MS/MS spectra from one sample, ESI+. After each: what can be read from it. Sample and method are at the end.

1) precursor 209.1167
# 50-100%
135.0802 [C9H11O+ (loss of C3H6O2)]
# 15-50%
209.1170 [precursor]
# 4-15%
107.0490 [C7H7O+]
Annotation: The ion is C12H17O3+. (p = 0.99). tR 3.1 min.

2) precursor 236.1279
# 50-100%
190.1225 [C12H16NO+ (loss of CH2O2)]	236.1279 [precursor]
# 15-50%
218.1176 [C13H16NO2+ (loss of H2O)]
# 4-15%
134.0600 [C8H8NO+]	148.0756 [C9H10NO+ (loss of C4H8O2)]	160.0757 [C10H10NO+ (loss of C3H8O2)]	162.0914 [C10H12NO+ (loss of C3H6O2)]	172.1120 [C12H14N+ (loss of CH2O2 + H2O)]
Annotation: C13H18NO3+; most likely C13H17NO3 as [M+H]+. No structure assigned. Likely class: Benzoxazines. (p = 0.95). tR 2.1 min.

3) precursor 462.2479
# 50-100%
135.0803 [C9H11O+]	143.0702 [C7H11O3+]	209.1171 [C12H17O3+]
# 15-50%
277.1429 [C16H21O4+]
# 4-15%
87.0440 [C4H7O2+]	173.0960 [C12H13O+]	191.1064 [C12H15O2+]
Annotation: C25H36NO7+; most likely C25H32O7 as [M+NH4]+. No structure assigned. Likely class: Benzene and substituted derivatives. (p = 0.99). tR 4.0 min.
Ranked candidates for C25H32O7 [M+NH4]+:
C=C(C)C(=O)OCC(O)COc1ccc(C(C)(C)c2ccc(OCC(O)CO)cc2)cc1 (in silico): 23%
none of these: 77%

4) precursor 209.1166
# 50-100%
135.0803 [C9H11O+ (loss of C3H6O2)]
# 15-50%
119.0491 [C8H7O+ (loss of C4H10O2)]	209.1170 [precursor]
# 4-15%
91.0542 [C7H7+]	107.0491 [C7H7O+]	131.0489 [C9H7O+ (loss of C3H10O2)]	161.0960 [C11H13O+ (loss of CH4O2)]
Annotation: The ion is C12H17O3+. (p = 1.00). tR 4.2 min.

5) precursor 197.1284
# 50-100%
84.0445 [C4H6NO+]	86.0965 [C5H12N+]
# 15-50%
129.0658 [C5H9N2O2+ (loss of C5H8)]	197.1285 [precursor]
# 4-15%
96.0444 [C5H6NO+]	113.0709 [C5H9N2O+ (loss of C5H8O)]	141.0658 [C6H9N2O2+ (loss of C4H8)]	152.1069 [C9H14NO+ (loss of CH3NO)]
Annotation: The ion is C10H17N2O2+. (p = 0.93). tR 1.8 min.

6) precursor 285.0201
# 50-100%
156.0111 [C6H6NO2S+ (piece *S(=O)(=O)c1ccc(N)cc1)]
# 15-50%
108.0443 [C6H6NO+]	285.0201 [precursor]
# 4-15%
92.0493 [C6H6N+ (piece *c1ccc(N)cc1)]
Annotation: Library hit: Sulfachloropyridazine; C10H9ClN4O2S; [M+H]+; n1nc(Cl)ccc1NS(=O)(=O)c1ccc(N)cc1. (Benzenoids > Benzene and substituted derivatives). tR 2.2 min.

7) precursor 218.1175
# 50-100%
188.1069 [C12H14NO+ (loss of CH2O)]	200.1069 [C13H14NO+ (loss of H2O)]	218.1175 [precursor]
# 15-50%
172.1120 [C12H14N+ (loss of CH2O2)]
# 4-15%
107.0729	108.0807 [C7H10N+]	158.0964 [C11H12N+ (loss of C2H4O2)]
# 0-4%
83.0492 [C5H7O+]	118.0650 [C8H8N+]	120.0807 [C8H10N+ (loss of C5H6O2)]
Annotation: The ion is C13H16NO2+. (p = 1.00). tR 1.9 min.

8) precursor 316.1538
# 50-100%
105.0335 [C7H5O+]	316.1536 [precursor]
# 15-50%
149.0597 [C9H9O2+]	298.1437 [C18H20NO3+ (loss of H2O)]
# 4-15%
95.0854 [C7H11+]	123.0807 [C8H11O+]	194.1172 [C11H16NO2+]	240.1017 [C15H14NO2+ (loss of C3H8O2)]	254.1169 [C16H16NO2+ (loss of C2H6O2)]	298.2742
Annotation: C18H22NO4+; most likely C18H21NO4 as [M+H]+. No structure assigned. (p = 0.88). tR 3.7 min.

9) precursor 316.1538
# 50-100%
149.0596 [C9H9O2+]
# 15-50%
194.1173 [C11H16NO2+]
# 4-15%
105.0334 [C7H5O+]	149.0834	150.0912 [C9H12NO+]	316.1538 [precursor]
Annotation: The ion is C18H22NO4+. (p = 1.00). tR 3.0 min.

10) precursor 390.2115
# 50-100%
113.0596 [C6H9O2+]
# 15-50%
199.0964 [C10H15O4+]
# 4-15%
153.0910 [C9H13O2+]
Annotation: C18H32NO8+; most likely C18H28O8 as [M+NH4]+. No structure assigned. Likely class: Carboxylic acids and derivatives. (p = 0.99). tR 3.7 min.
Ranked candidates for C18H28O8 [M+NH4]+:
C=C(C)C(=O)OCCOCCOCCOC(=O)C1CCCCC1C(=O)O (in silico): 8%
C=C(C)C(=O)OCCOCCOCCOC(=O)C1CCC(C(=O)O)CC1 (in silico): 8%
none of these: 84%

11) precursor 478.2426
# 50-100%
143.0703 [C7H11O3+]
# 15-50%
225.1122 [C12H17O4+]	277.1430 [C16H21O4+]
# 4-15%
119.0492 [C8H7O+]	135.0804 [C9H11O+]	151.0754 [C9H11O2+]	161.0959 [C11H13O+]	173.0962 [C12H13O+]	191.1064 [C12H15O2+]	209.1173 [C12H17O3+]
Annotation: C25H36NO8+; most likely C25H32O8 as [M+NH4]+. No structure assigned. Likely class: Benzene and substituted derivatives. (p = 0.97). tR 3.9 min.
Ranked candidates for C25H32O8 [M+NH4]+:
C=C(C)C(=O)OCC(O)COc1ccc(C(C)(C)c2ccc(OCC(O)COO)cc2)cc1 (in silico): 15%
none of these: 85%

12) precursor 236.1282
# 50-100%
113.0597 [C6H9O2+]	150.0914 [C9H12NO+ (loss of C4H6O2)]	236.1274 [precursor]
# 15-50%
101.0597 [C5H9O2+]	132.0808 [C9H10N+]	159.0654	218.1174 [C13H16NO2+ (loss of H2O)]
# 4-15%
83.0492 [C5H7O+]	108.0808 [C7H10N+]	190.1229 [C12H16NO+ (loss of CH2O2)]
Annotation: C13H18NO3+; most likely C13H17NO3 as [M+H]+. No structure assigned. (p = 0.84). tR 2.5 min.

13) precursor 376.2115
# 50-100%
191.1065 [C12H15O2+]	209.1171 [C12H17O3+]
# 15-50%
135.0803 [C9H11O+]
# 4-15%
173.0961 [C12H13O+]
Annotation: The ion is C21H30NO5+. Likely class: Benzene and substituted derivatives. (p = 1.00). tR 3.4 min.

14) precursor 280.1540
# 50-100%
216.1384 [C14H18NO+ (loss of CH2O2 + H2O)]	234.1488 [C14H20NO2+ (loss of CH2O2)]	280.1540 [precursor]
# 15-50%
262.1435 [C15H20NO3+ (loss of H2O)]
# 4-15%
120.0808 [C8H10N+]	121.0842	171.1041	172.1120 [C12H14N+]	176.1070 [C11H14NO+]	204.1018 [C12H14NO2+ (loss of C3H8O2)]
Annotation: The ion is C15H22NO4+. (p = 1.00). tR 2.6 min.

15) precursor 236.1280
# 50-100%
236.1281 [precursor]
# 15-50%
128.0706 [C6H10NO2+]	218.1177 [C13H16NO2+ (loss of H2O)]
# 4-15%
110.0601 [C6H8NO+]	111.0440 [C6H7O2+]	113.0597 [C6H9O2+]	163.0754 [C10H11O2+ (loss of C3H7NO)]	173.0961 [C12H13O+ (loss of CH5NO2)]	191.1065 [C12H15O2+ (loss of CH3NO)]
# 0-4%
109.0648 [C7H9O+]
Annotation: The ion is C13H18NO3+. (p = 0.99). tR 2.5 min.

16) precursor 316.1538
# 50-100%
316.1541 [precursor]
# 15-50%
105.0335 [C7H5O+]	271.1200 [C16H17NO3+•]	298.1433 [C18H20NO3+ (loss of H2O)]
# 4-15%
240.1018 [C15H14NO2+ (loss of C3H8O2)]	254.1173 [C16H16NO2+ (loss of C2H6O2)]	272.1277 [C16H18NO3+ (loss of C2H4O)]
# 0-4%
149.0598 [C9H9O2+]	166.0862 [C9H12NO2+]	253.1093
Annotation: C18H22NO4+; most likely C18H21NO4 as [M+H]+. No structure assigned. (p = 0.91). tR 3.4 min.

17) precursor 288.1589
# 50-100%
288.1588 [precursor]
# 15-50%
212.1067 [C14H14NO+ (loss of C3H8O2)]
# 4-15%
210.0910 [C14H12NO+ (loss of C3H10O2)]	225.1146 [C15H15NO+•]	226.1224 [C15H16NO+ (loss of C2H6O2)]	243.1250 [C15H17NO2+•]	244.1328 [C15H18NO2+ (loss of C2H4O)]	252.1378 [C17H18NO+ (loss of 2 H2O)]	270.1483 [C17H20NO2+ (loss of H2O)]
# 0-4%
209.0960 [C15H13O+ (loss of C2H9NO2)]
Annotation: C17H22NO3+; most likely C17H21NO3 as [M+H]+. No structure assigned. (p = 0.99). tR 2.5 min.

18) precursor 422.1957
# 50-100%
422.1956 [precursor]
# 15-50%
105.0335 [C7H5O+]	346.1438 [C22H20NO3+ (loss of C3H8O2)]
# 4-15%
149.0598 [C9H9O2+]	328.1328 [C22H18NO2+ (loss of C3H10O3)]	359.1518 [C23H21NO3+•]	360.1597 [C23H22NO3+ (loss of C2H6O2)]	377.1624 [C23H23NO4+•]	404.1853 [C25H26NO4+ (loss of H2O)]
# 0-4%
135.0802 [C9H11O+]
Annotation: The ion is C25H28NO5+. Likely class: Benzene and substituted derivatives. (p = 0.98). tR 3.7 min.

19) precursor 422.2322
# 50-100%
105.0335 [C7H5O+]	135.0803 [C9H11O+]	422.2329 [precursor]
# 15-50%
103.0212	149.0596 [C9H9O2+]	164.1070 [C10H14NO+]
# 4-15%
288.1590 [C17H22NO3+]	346.1807 [C23H24NO2+ (loss of C3H8O2)]	404.1835	404.2228 [C26H30NO3+ (loss of H2O)]
Annotation: The ion is C26H32NO4+. (p = 0.96). tR 3.4 min.

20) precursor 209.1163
# 50-100%
135.0803 [C9H11O+ (loss of C3H6O2)]
# 15-50%
209.1171 [precursor]
# 4-15%
107.0491 [C7H7O+]
Annotation: The ion is C12H17O3+. (p = 0.99). tR 4.1 min.

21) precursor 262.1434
# 50-100%
173.0961 [C12H13O+ (loss of C3H7NO2)]	262.1436 [precursor]
# 15-50%
161.0598 [C10H9O2+]
# 4-15%
102.0913 [C5H12NO+]	154.0863 [C8H12NO2+]	234.1489 [C14H20NO2+ (loss of CO)]
# 0-4%
86.0601 [C4H8NO+]	136.0756 [C8H10NO+]	244.1331 [C15H18NO2+ (loss of H2O)]
Annotation: C15H20NO3+; most likely C15H19NO3 as [M+H]+. No structure assigned. (p = 0.94). tR 3.3 min.

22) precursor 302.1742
# 50-100%
302.1740 [precursor]
# 15-50%
226.1225 [C15H16NO+ (loss of C3H8O2)]	257.1409 [C16H19NO2+•]	284.1633 [C18H22NO2+ (loss of H2O)]
# 4-15%
120.0808 [C8H10N+]	135.0801 [C9H11O+]	164.1073 [C10H14NO+]	208.1339 [C12H18NO2+ (loss of C6H6O)]	240.1381 [C16H18NO+ (loss of C2H6O2)]	284.1280
Annotation: C18H24NO3+; most likely C18H23NO3 as [M+H]+. No structure assigned. (p = 0.96). tR 3.0 min.

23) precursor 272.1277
# 50-100%
149.0597 [C9H9O2+]	150.0912 [C9H12NO+]
# 15-50%
105.0335 [C7H5O+]
# 4-15%
132.0807 [C9H10N+]	272.1271 [precursor]
Annotation: C16H18NO3+; most likely C16H17NO3 as [M+H]+. No structure assigned. Likely class: Benzene and substituted derivatives. (p = 0.99). tR 3.2 min.

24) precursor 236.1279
# 50-100%
218.1173 [C13H16NO2+ (loss of H2O)]
# 15-50%
188.1067 [C12H14NO+ (loss of CH4O2)]	200.1067 [C13H14NO+ (loss of 2 H2O)]
# 4-15%
107.0728	172.1118 [C12H14N+ (loss of CH2O2 + H2O)]	236.1270 [precursor]
Annotation: C13H18NO3+; most likely C13H17NO3 as [M+H]+. No structure assigned. (p = 0.94). tR 1.9 min.

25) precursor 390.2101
# 50-100%
113.0597 [C6H9O2+]
# 15-50%
199.0964 [C10H15O4+]
# 4-15%
181.0859 [C10H13O3+]
Annotation: C18H32NO8+; most likely C18H28O8 as [M+NH4]+. No structure assigned. Likely class: Carboxylic acids and derivatives. (p = 0.99). tR 3.8 min.
Ranked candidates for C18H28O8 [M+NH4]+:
C=C(C)C(=O)OCCOCCOCCOC(=O)C1CCCCC1C(=O)O (in silico): 8%
C=C(C)C(=O)OCCOCCOCCOC(=O)C1CCC(C(=O)O)CC1 (in silico): 8%
none of these: 84%

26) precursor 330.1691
# 50-100%
149.0597 [C9H9O2+]	182.1175 [C10H16NO2+]
# 15-50%
82.0653 [C5H8N+]	105.0335 [C7H5O+]	208.0968 [C11H14NO3+]	312.1224	330.1700 [precursor]
# 4-15%
150.0919 [C9H12NO+]	178.0866 [C10H12NO2+]	192.1019 [C11H14NO2+]
Annotation: C19H24NO4+; most likely C19H23NO4 as [M+H]+. No structure assigned. (p = 0.82). tR 3.1 min.
Ranked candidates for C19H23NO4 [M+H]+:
Methylecgonine cinnamate, COC(=O)C1C(OC(=O)C=Cc2ccccc2)CC2CCC1N2C: 44%
none of these: 56%

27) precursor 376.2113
# 50-100%
191.1065 [C12H15O2+ (piece *C(C)(C)c1ccc(OCC2CO2)cc1)]	209.1171 [C12H17O3+ (piece *C(C)(C)c1ccc(OCC(O)CO)cc1)]
# 15-50%
135.0803 [C9H11O+]	173.0960 [C12H13O+]
Annotation: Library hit: Bisphenol A (2,3-dihydroxypropyl) glycidyl ether; C21H26O5; [M+NH4]+; CC(C)(c1ccc(OCC(O)CO)cc1)c1ccc(OCC2CO2)cc1. tR 3.8 min.

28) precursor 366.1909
# 50-100%
366.1909 [precursor]
# 15-50%
95.0855 [C7H11+]	123.0805 [C8H11O+]	134.0963 [C9H12N+]	152.1070 [C9H14NO+]	169.0859 [C9H13O3+]	190.1227 [C12H16NO+]	348.1798 [C19H26NO5+ (loss of H2O)]
# 4-15%
81.0700 [C6H9+]	200.1070 [C13H14NO+]
Annotation: C19H28NO6+; most likely C19H27NO6 as [M+H]+. No structure assigned. (p = 0.83). tR 2.5 min.

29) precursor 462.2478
# 50-100%
135.0802 [C9H11O+]	143.0701 [C7H11O3+]	209.1169 [C12H17O3+]
# 4-15%
87.0440 [C4H7O2+]	173.0959 [C12H13O+]	191.1063 [C12H15O2+]	277.1427 [C16H21O4+]
Annotation: C25H36NO7+; most likely C25H32O7 as [M+NH4]+. No structure assigned. Likely class: Benzene and substituted derivatives. (p = 0.99). tR 4.1 min.
Ranked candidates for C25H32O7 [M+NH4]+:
C=C(C)C(=O)OCC(O)COc1ccc(C(C)(C)c2ccc(OCC(O)CO)cc2)cc1 (in silico): 23%
none of these: 77%

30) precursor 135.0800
# 50-100%
107.0491 [C7H7O+ (loss of C2H4)]	135.0804 [precursor]
# 15-50%
107.0854 [C8H11+ (loss of CO)]
# 4-15%
95.0492 [C6H7O+ (loss of C3H4)]
Annotation: The ion is C9H11O+. Likely class: Phenol ethers. (p = 1.00). tR 3.1 min.

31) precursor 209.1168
# 50-100%
135.0804 [C9H11O+ (loss of C3H6O2)]
# 15-50%
209.1171 [precursor]
# 4-15%
107.0491 [C7H7O+]
Annotation: The ion is C12H17O3+. (p = 0.99). tR 3.8 min.

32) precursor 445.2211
# 50-100%
135.0803 [C9H11O+]	143.0701 [C7H11O3+]	209.1171 [C12H17O3+]
# 15-50%
173.0959 [C12H13O+]
# 4-15%
87.0441 [C4H7O2+]	107.0490 [C7H7O+]	191.1064 [C12H15O2+]	277.1430 [C16H21O4+]
Annotation: C25H33O7+; most likely C25H32O7 as [M+H]+. No structure assigned. Likely class: Benzene and substituted derivatives. (p = 0.98). tR 4.1 min.
Ranked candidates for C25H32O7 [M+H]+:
C=C(C)C(=O)OCC(O)COc1ccc(C(C)(C)c2ccc(OCC(O)CO)cc2)cc1 (in silico): 19%
CC=CC(=O)OCC(O)COc1ccc(C(C)(C)c2ccc(OCC(O)CO)cc2)cc1 (in silico): 3%
none of these: 78%

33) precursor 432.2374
# 50-100%
113.0596 [C6H9O2+]	135.0803 [C9H11O+]
# 15-50%
173.0961 [C12H13O+]	191.1065 [C12H15O2+]	267.1377 [C18H19O2+]	391.0053
# 4-15%
133.0647 [C9H9O+]	209.1168 [C12H17O3+]	265.1435 [C15H21O4+]	397.2011 [C24H29O5+ (loss of H2O + NH3)]
Annotation: C24H34NO6+; most likely C24H30O6 as [M+NH4]+. No structure assigned. Likely class: Benzene and substituted derivatives. (p = 0.99). tR 4.2 min.

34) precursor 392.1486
# 50-100%
105.0335 [C7H5O+]	149.0597 [C9H9O2+]
# 15-50%
270.1121 [C16H16NO3+]
# 4-15%
148.0756 [C9H10NO+]
Annotation: C23H22NO5+; most likely C23H21NO5 as [M+H]+. No structure assigned. Likely class: Benzene and substituted derivatives. (p = 0.86). tR 4.1 min.

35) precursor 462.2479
# 50-100%
135.0803 [C9H11O+]	143.0702 [C7H11O3+]	173.0960 [C12H13O+]	191.1065 [C12H15O2+]	209.1171 [C12H17O3+]
# 15-50%
277.1430 [C16H21O4+]
# 4-15%
87.0441 [C4H7O2+]	161.0808 [C7H13O4+]	295.1533 [C16H23O5+]	341.1747 [C21H25O4+]
Annotation: C25H36NO7+; most likely C25H32O7 as [M+NH4]+. No structure assigned. Likely class: Benzene and substituted derivatives. (p = 0.98). tR 4.2 min.
Ranked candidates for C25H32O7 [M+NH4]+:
C=C(C)C(=O)OCC(O)COc1ccc(C(C)(C)c2ccc(OCC(O)CO)cc2)cc1 (in silico): 23%
none of these: 77%

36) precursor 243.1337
# 50-100%
84.0445 [C4H6NO+]	86.0965 [C5H12N+]	132.1018 [C6H14NO2+]	197.1282 [C10H17N2O2+ (loss of CH2O2)]
# 4-15%
102.0913 [C5H12NO+]	129.0658 [C5H9N2O2+]	141.0657 [C6H9N2O2+]	197.1081	243.1331 [precursor]
Annotation: C11H19N2O4+; most likely C11H18N2O4 as [M+H]+. No structure assigned. Likely class: Carboxylic acids and derivatives. (p = 0.82). tR 1.9 min.
Ranked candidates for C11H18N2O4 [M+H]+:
3-(5-butan-2-yl-3,6-dioxopiperazin-2-yl)propanoic acid, CCC(C)C1NC(=O)C(CCC(=O)O)NC1=O: 7%
PyroglutamylIsoleucine, CCC(C)C(NC(=O)C1CCC(=O)N1)C(=O)O: 6%
Pyroglutamylleucine, CC(C)CC(NC(=O)C1CCC(=O)N1)C(=O)O: 5%
none of these: 82%

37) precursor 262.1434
# 50-100%
204.1018 [C12H14NO2+ (loss of C3H6O)]	262.1434 [precursor]
# 15-50%
186.0912 [C12H12NO+ (loss of C3H8O2)]
# 4-15%
158.0964 [C11H12N+]	174.1276 [C12H16N+ (loss of C3H4O3)]	244.1329 [C15H18NO2+ (loss of H2O)]
Annotation: C15H20NO3+; most likely C15H19NO3 as [M+H]+. No structure assigned. (p = 0.92). tR 2.8 min.

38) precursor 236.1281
# 50-100%
236.1280 [precursor]
# 15-50%
113.0596 [C6H9O2+]	218.1176 [C13H16NO2+ (loss of H2O)]
# 4-15%
134.0600 [C8H8NO+]	148.0756 [C9H10NO+ (loss of C4H8O2)]	160.0756 [C10H10NO+ (loss of C3H8O2)]	162.0913 [C10H12NO+ (loss of C3H6O2)]	190.1225 [C12H16NO+ (loss of CH2O2)]
# 0-4%
123.0677	200.1068 [C13H14NO+ (loss of 2 H2O)]
Annotation: C13H18NO3+; most likely C13H17NO3 as [M+H]+. No structure assigned. Likely class: Benzoxazines. (p = 0.98). tR 2.3 min.

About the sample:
Species: Homo sapiens
Acquired on: Q Exactive
Clinical group: no disease reported
Method: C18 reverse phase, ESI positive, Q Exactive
Extract: methanol-water (1:1)
Material: tooth powder
Title: phase2 1000 teeth
Repository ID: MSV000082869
